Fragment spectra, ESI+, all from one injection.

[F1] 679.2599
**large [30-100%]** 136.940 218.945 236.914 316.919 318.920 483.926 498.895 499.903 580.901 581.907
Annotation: Unknown. Eluted at 0.4 min.

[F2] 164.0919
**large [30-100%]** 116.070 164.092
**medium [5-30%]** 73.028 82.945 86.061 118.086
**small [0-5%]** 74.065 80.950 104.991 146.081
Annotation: Ion C6H14NO4+, likely [M+H]+ of C6H13NO4; structure open. Eluted at 0.4 min.
Peaks: 73.028 C3H5O2+; 116.070 C5H10NO2+; 118.086 C5H12NO2+; 146.081 C6H12NO3+; 164.092 C6H14NO4+ precursor

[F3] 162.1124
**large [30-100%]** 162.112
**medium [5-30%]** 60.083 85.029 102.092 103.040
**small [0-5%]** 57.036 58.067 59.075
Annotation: Composition C7H16NO3+; not identified further. Likely class: Organonitrogen compounds. Eluted at 0.4 min.
Peaks: 85.029 C4H5O2+; 102.092 C5H12NO+; 103.040 C4H7O3+; 162.112 C7H16NO3+ precursor

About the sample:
Species: Ovis aries
Study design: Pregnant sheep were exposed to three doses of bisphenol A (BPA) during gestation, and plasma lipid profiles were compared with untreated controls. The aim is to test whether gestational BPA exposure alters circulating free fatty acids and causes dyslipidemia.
Sample: material: plasma; treatment: untreated control; dose: none
Project: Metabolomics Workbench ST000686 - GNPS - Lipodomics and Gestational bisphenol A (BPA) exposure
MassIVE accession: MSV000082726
